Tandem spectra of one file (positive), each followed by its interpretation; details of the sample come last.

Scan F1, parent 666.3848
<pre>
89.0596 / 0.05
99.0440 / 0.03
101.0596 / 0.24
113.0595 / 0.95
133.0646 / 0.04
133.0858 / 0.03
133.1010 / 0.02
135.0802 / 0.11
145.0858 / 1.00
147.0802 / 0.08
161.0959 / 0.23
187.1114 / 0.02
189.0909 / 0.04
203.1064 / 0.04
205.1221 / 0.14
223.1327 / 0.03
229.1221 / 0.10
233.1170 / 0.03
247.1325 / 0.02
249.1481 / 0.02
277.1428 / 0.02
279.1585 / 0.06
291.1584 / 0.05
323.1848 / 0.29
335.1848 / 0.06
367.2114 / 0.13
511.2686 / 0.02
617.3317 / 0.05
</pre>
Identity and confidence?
Main product ions: 145.0858 C7H13O3+, 113.0595 C6H9O2+. Ion C35H56NO11+, likely [M+NH4]+ of C35H52O11; structure open. Elutes at 333 s.

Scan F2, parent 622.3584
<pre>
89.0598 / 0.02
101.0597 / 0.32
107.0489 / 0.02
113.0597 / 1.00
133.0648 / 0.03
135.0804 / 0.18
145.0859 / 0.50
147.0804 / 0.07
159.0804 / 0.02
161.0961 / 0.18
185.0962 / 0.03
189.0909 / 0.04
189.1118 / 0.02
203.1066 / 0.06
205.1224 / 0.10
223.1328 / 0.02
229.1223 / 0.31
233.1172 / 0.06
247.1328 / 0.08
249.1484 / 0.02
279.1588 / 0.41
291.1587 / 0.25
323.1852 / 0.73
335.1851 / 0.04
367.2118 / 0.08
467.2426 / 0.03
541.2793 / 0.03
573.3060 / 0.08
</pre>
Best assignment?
Fragment formulas: 323.1852 C18H27O5+, 279.1588 C16H23O4+, 229.1223 C15H17O2+, 145.0859 C7H13O3+, 113.0597 C6H9O2+, 101.0597 C5H9O2+. Ion C33H52NO10+, likely [M+NH4]+ of C33H48O10; structure open. Elutes at 338 s.

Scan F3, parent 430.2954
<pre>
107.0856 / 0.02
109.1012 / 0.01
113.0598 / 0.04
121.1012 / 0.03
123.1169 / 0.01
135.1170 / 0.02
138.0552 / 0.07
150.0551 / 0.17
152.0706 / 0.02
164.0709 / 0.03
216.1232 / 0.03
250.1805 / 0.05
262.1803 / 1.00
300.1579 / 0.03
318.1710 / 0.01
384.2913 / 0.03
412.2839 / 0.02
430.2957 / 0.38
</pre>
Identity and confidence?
The ion is C26H40NO4+. Elutes at 387 s.

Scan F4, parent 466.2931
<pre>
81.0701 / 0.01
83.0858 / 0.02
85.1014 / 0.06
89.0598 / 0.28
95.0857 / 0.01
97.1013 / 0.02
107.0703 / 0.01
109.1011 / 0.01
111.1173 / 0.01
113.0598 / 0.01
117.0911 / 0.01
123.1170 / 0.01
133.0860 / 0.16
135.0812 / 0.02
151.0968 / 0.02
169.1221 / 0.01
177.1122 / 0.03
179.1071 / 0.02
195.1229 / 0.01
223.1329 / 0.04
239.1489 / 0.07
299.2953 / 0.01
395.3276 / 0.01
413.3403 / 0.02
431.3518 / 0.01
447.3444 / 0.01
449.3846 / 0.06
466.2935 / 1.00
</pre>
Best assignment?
The ion is C27H41NNaO4+. This ion alone may not settle the call. Elutes at 403 s.

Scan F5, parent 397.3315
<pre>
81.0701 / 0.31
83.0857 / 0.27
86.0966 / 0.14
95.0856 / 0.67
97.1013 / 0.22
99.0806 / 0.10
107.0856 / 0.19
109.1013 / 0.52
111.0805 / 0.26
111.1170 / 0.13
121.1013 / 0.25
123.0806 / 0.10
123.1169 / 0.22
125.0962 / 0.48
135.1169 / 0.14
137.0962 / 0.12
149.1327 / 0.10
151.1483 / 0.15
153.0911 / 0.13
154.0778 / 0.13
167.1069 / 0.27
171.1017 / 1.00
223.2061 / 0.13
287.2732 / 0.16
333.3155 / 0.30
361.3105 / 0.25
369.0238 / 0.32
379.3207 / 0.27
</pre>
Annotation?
Formula C24H44O4 ([M+H]+), rings plus double bonds: 3. No structure assigned. Elutes at 405 s.

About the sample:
Organism: Homo sapiens
Mass spectrometer: Q Exactive
Preparation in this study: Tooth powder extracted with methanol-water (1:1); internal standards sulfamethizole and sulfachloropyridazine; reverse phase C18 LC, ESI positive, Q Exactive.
Material: tooth powder
Method: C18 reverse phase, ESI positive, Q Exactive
Clinical group: no disease reported
Extract: methanol-water (1:1)
Dataset: phase2 1000 teeth
Keywords: Teeth, Stains
Accession: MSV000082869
